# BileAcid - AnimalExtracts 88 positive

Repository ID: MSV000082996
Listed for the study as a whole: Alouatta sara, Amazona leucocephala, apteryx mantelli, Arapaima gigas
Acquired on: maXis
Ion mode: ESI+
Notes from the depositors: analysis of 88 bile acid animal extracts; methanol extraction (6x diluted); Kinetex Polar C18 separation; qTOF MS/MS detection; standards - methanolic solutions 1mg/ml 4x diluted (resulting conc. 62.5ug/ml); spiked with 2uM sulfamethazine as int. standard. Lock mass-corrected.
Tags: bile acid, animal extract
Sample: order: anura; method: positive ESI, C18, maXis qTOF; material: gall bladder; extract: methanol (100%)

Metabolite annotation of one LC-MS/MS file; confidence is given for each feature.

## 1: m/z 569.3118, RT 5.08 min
253.193; 1%
395.325; 1%
413.345; 1%
453.333; 12%
454.337; 5%
471.344; 59% C28H48NaO4+ (H2O4S lost)
472.346; 18%
473.352; 4%
487.327; 1%
489.355; 100% C28H50NaO5+ (SO3 lost)
490.358; 28%
491.366; 6%
533.201; 1%
551.299; 2%
569.308; 1% precursor
What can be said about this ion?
Ion C28H50NaO8S+, likely [M+Na]+ of C28H50O8S; structure open. Estimated probability 0.92.

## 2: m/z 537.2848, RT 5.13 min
271.209; 1%
365.322; 1%
383.328; 1%
421.311; 4%
437.304; 2%
439.319; 22% C27H44NaO3+ (H2O4S lost)
440.320; 7%
441.335; 20% C27H46NaO3+ (O4S lost)
442.337; 5%
455.315; 5%
456.315; 3%
457.328; 100% C27H46NaO4+ (SO3 lost)
458.331; 32%
459.338; 10%
460.349; 1%
475.341; 2%
Best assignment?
Ion C27H46NaO7S+, likely [M+Na]+ of C27H46O7S; structure open. Estimated probability 0.98.

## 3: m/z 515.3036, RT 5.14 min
107.086; 17% C8H11+
109.102; 19% C8H13+
121.101; 14% C9H13+
133.102; 13%
135.117; 16% C10H15+
145.100; 19% C11H13+
147.117; 29% C11H15+
149.133; 17% C11H17+
159.118; 21%
161.133; 28% C12H17+
173.132; 16% C13H17+
175.148; 17% C13H19+
187.149; 16% C14H19+
199.148; 19% C15H19+
201.164; 27% C15H21+
213.164; 29% C16H21+
215.178; 38% C16H23+
227.181; 21%
241.195; 15% C18H25+
253.195; 25% C19H25+
255.211; 100% C19H27+
256.214; 22%
257.225; 22% C19H29+
269.225; 17% C20H29+
281.225; 17% C21H29+
309.258; 55%
325.289; 18% C24H37+
363.305; 65%
364.307; 19%
381.314; 94%
382.318; 25%
399.327; 44%
400.329; 14%
461.271; 51% C27H41O4S+ (3 H2O lost)
462.275; 14%
479.280; 17%
Best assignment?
Composition C27H47O7S+; not identified further. Estimated probability 1.00.

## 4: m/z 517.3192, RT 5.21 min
105.071; 6%
107.086; 7% C8H11+
109.103; 7%
119.087; 6%
133.100; 6% C10H13+
145.101; 11% C11H13+
147.117; 13% C11H15+
149.131; 6%
159.117; 12% C12H15+
161.133; 11% C12H17+
171.118; 6%
173.130; 6%
175.147; 6% C13H19+
199.148; 8% C15H19+
201.164; 8% C15H21+
213.164; 17% C16H21+
215.178; 11%
227.179; 13% C17H23+
231.175; 6%
241.195; 11% C18H25+
253.195; 7% C19H25+
255.210; 15% C19H27+
257.224; 6%
283.243; 6%
355.194; 18% C19H31O4S+
365.319; 42%
366.323; 16%
369.211; 7%
383.330; 52%
384.334; 11%
401.342; 18%
463.288; 100% C27H43O4S+ (3 H2O lost)
464.293; 27%
465.287; 7% C23H45O7S+ (C4H4 lost)
481.299; 22% C27H45O5S+ (2 H2O lost)
482.299; 8%
What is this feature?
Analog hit: 5beta-Cholestane-3alpha,7alpha,12alpha,26-tetrol | CC(CO)CCCC(C)C1CCC2C3C(O)CC4CC(O)CCC4(C)C3CC(O)C12C | [M+H]+ | delta +79.9568 | +O3S. Likely C27H48O7S, observed as [M+H]+. The link is tentative.

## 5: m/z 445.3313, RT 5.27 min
105.072; 10%
119.086; 11% C9H11+
127.111; 13% C8H15O+
135.116; 12% C10H15+
145.101; 55% C11H13+
146.101; 8%
147.116; 12% C11H15+
157.100; 13% C12H13+
159.116; 25% C12H15+
161.131; 10%
171.120; 9%
173.134; 25%
175.016; 28%
175.145; 9%
185.135; 16%
187.146; 11%
199.150; 18%
213.166; 16%
215.179; 18% C16H23+
227.173; 28%
231.174; 9% C16H23O+
241.191; 17%
253.196; 30% C19H25+
254.203; 19% C19H26+•
255.211; 26% C19H27+
267.214; 9%
295.242; 9% C22H31+
319.228; 9%
331.130; 28%
333.240; 8%
365.318; 13%
381.314; 28% C27H41O+ (CH2O2 + H2O lost)
387.188; 8%
409.309; 13% C28H41O2+ (2 H2O lost)
427.320; 100% C28H43O3+ (H2O lost)
428.326; 33%
What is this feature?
Ion C28H45O4+, likely [M+H-2H2O]+ of C28H48O6; structure open. Estimated probability 0.91.

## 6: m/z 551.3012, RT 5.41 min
108.089; 3%
109.105; 4%
132.102; 3%
201.161; 5%
213.172; 3%
215.186; 4%
255.210; 4%
258.137; 3%
397.333; 6%
419.327; 7%
435.319; 4%
436.326; 4%
437.344; 22%
438.339; 5%
453.338; 19%
454.343; 9%
455.348; 44% C28H48NaO3+ (O4S lost)
456.355; 16%
457.244; 4%
471.345; 100% C28H48NaO4+ (SO3 lost)
472.348; 39%
473.357; 16%
475.258; 5%
491.370; 5%
Which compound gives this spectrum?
Ion C28H48NaO7S+, likely [M+Na]+ of C28H48O7S; structure open. Estimated probability 0.92.

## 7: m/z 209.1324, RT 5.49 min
103.055; 37% C8H7+
104.057; 5%
105.069; 7% C8H9+
115.054; 3%
116.064; 8%
117.065; 5%
128.057; 2%
129.068; 4%
131.083; 12%
132.086; 2%
151.109; 2%
153.064; 3%
165.069; 26% C13H9+ (C3H8 lost)
166.077; 22% C13H10+•
167.083; 8%
178.077; 9%
179.085; 100% C14H11+ (C2H6 lost)
180.091; 22%
181.101; 24% C14H13+ (C2H4 lost)
182.100; 4%
186.964; 2%
191.083; 2%
192.091; 5%
193.101; 6% C15H13+ (CH4 lost)
194.108; 56% C15H14+•
195.114; 7%
209.134; 17% precursor
Identity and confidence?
Composition C16H17+; not identified further. Estimated probability 1.00.
Possible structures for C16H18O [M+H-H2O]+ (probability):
1-(4-ethylphenyl)-2-phenylethanol, CCc1ccc(C(O)Cc2ccccc2)cc1: 0.16
1-(3-ethylphenyl)-1-phenylethanol, CCc1cccc(C(C)(O)c2ccccc2)c1: 0.06
2-(4-ethylphenyl)-1-phenylethanol, CCc1ccc(CC(O)c2ccccc2)cc1: 0.05
1-(4-ethylphenyl)-1-phenylethanol, CCc1ccc(C(C)(O)c2ccccc2)cc1: 0.05
other: 0.68

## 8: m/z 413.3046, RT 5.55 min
95.088; 26%
105.072; 7%
107.087; 7%
119.085; 11% C9H11+
131.084; 8%
133.101; 13% C10H13+
141.092; 19%
143.086; 10%
145.100; 32% C11H13+
147.116; 29% C11H15+
157.102; 8% C12H13+
159.119; 30%
171.117; 22% C13H15+
173.131; 28% C13H17+
185.132; 20% C14H17+
187.146; 12%
197.133; 18% C15H17+
199.148; 25% C15H19+
201.164; 13% C15H21+
211.145; 10%
213.163; 29% C16H21+
215.177; 7%
225.167; 9%
227.179; 18% C17H23+
239.180; 27% C18H23+
253.195; 86% C19H25+
254.202; 56% C19H26+•
255.210; 100% C19H27+
256.214; 23%
271.203; 17%
285.186; 9%
393.276; 11%
394.279; 10%
395.293; 56% C27H39O2+ (H2O lost)
396.297; 19%
413.307; 11% precursor
Which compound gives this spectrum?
Composition C27H41O3+; not identified further. Estimated probability 1.00.

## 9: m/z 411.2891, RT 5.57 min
95.085; 13% C7H11+
107.085; 17% C8H11+
109.100; 10%
119.085; 12% C9H11+
121.102; 12%
131.085; 20% C10H11+
133.103; 19%
139.077; 16%
143.084; 15%
145.103; 30%
147.117; 17% C11H15+
157.101; 11% C12H13+
159.117; 45% C12H15+
161.132; 22% C12H17+
171.116; 30% C13H15+
173.130; 27%
175.146; 12%
185.135; 14%
187.147; 16% C14H19+
197.131; 17%
199.147; 13% C15H19+
201.162; 16%
211.146; 12%
213.166; 24%
225.163; 17% C17H21+
239.179; 54% C18H23+
253.195; 100% C19H25+
254.202; 84% C19H26+•
255.209; 94% C19H27+
256.213; 20%
271.209; 10%
285.188; 11%
307.246; 9%
393.278; 64% C27H37O2+ (H2O lost)
394.282; 16%
395.290; 11%
What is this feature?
Composition C27H39O3+; not identified further. Estimated probability 0.99.

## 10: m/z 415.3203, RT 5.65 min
95.087; 12%
107.086; 13% C8H11+
109.101; 9% C8H13+
119.084; 10%
121.099; 10%
131.085; 8% C10H11+
133.101; 11% C10H13+
145.102; 30%
147.117; 19% C11H15+
157.099; 9%
159.116; 23% C12H15+
161.133; 15% C12H17+
171.116; 16% C13H15+
173.131; 18% C13H17+
185.132; 11% C14H17+
187.146; 9%
199.147; 38% C15H19+
201.163; 12% C15H21+
213.163; 42% C16H21+
214.168; 8%
215.178; 11%
227.177; 23%
228.184; 9%
239.177; 10%
241.196; 26%
253.196; 10%
254.202; 17% C19H26+•
255.210; 24% C19H27+
287.205; 11%
289.216; 14% C19H29O2+
303.234; 9%
315.232; 8% C21H31O2+
395.293; 23%
396.295; 9%
397.308; 100% C27H41O2+ (H2O lost)
398.311; 29%
Annotation?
Composition C27H43O3+; not identified further. Estimated probability 1.00.
Possible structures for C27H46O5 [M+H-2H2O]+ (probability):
trihydroxycholestanoic acid, CC(CCCC(C)C1CCC2C3C(O)CC4CC(O)CCC4(C)C3CC(O)C12C)C(=O)O: 0.14
other: 0.86

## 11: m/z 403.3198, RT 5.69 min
105.069; 18% C8H9+
107.087; 18%
113.096; 33% C7H13O+
119.086; 17% C9H11+
133.103; 25%
145.101; 58% C11H13+
147.117; 41% C11H15+
159.117; 55% C12H15+
161.132; 46% C12H17+
171.116; 31% C13H15+
173.135; 30%
175.148; 17% C13H19+
183.119; 23%
185.131; 54% C14H17+
187.149; 61% C14H19+
189.164; 16% C14H21+
197.134; 29%
199.149; 43%
201.163; 29% C15H21+
211.149; 18% C16H19+
213.164; 78% C16H21+
215.176; 24%
227.178; 47%
239.181; 53%
241.194; 36% C18H25+
251.181; 26%
253.195; 30%
255.208; 26%
257.194; 20%
273.222; 16%
279.209; 17%
295.243; 64%
349.290; 66%
367.298; 100% C26H39O+ (2 H2O lost)
368.302; 41%
385.309; 20% C26H41O2+ (H2O lost)
Best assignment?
Composition C26H43O3+; not identified further. Likely class: Steroids and steroid derivatives. Estimated probability 1.00.

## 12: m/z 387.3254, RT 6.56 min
107.084; 19%
109.102; 30%
113.095; 30% C7H13O+
119.086; 21% C9H11+
121.102; 20% C9H13+
135.116; 43% C10H15+
145.100; 30%
147.118; 52%
149.133; 32% C11H17+
157.099; 20%
159.116; 34% C12H15+
161.134; 39%
163.148; 30% C12H19+
173.131; 39% C13H17+
175.148; 22% C13H19+
185.133; 43% C14H17+
187.149; 64%
189.166; 47%
201.163; 82% C15H21+
203.179; 30% C15H23+
213.165; 19%
215.180; 71% C16H23+
217.193; 20%
227.179; 22% C17H23+
229.194; 22% C17H25+
241.194; 32% C18H25+
243.210; 19% C18H27+
255.209; 23% C19H27+
257.231; 20%
295.246; 20%
297.257; 30% C22H33+ (C4H10O2 lost)
351.305; 100% C26H39+ (2 H2O lost)
352.304; 26%
369.313; 33%
370.321; 23%
385.286; 19%
Identity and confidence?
Composition C26H43O2+; not identified further. Estimated probability 1.00.
Possible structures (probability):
CC(O)C(O)CCC(C)C1CCC2C3C(O)CC4CC(O)CCC4(C)C3CCC12C as [M+H-2H2O]+ (in silico): 0.08
CCC(=O)CCC(C)C1CCC2C3CC=C4CC(O)CCC4(C)C3CCC12C as [M+H]+: 0.04
CC(CCC(O)CCO)C1CCC2C3C(O)CC4CC(O)CCC4(C)C3CCC12C as [M+H-2H2O]+ (in silico): 0.04
CC(=O)CCCC(C)C1CCC2C3CC=C4CC(O)CCC4(C)C3CCC12C as [M+H]+: 0.03
other: 0.81
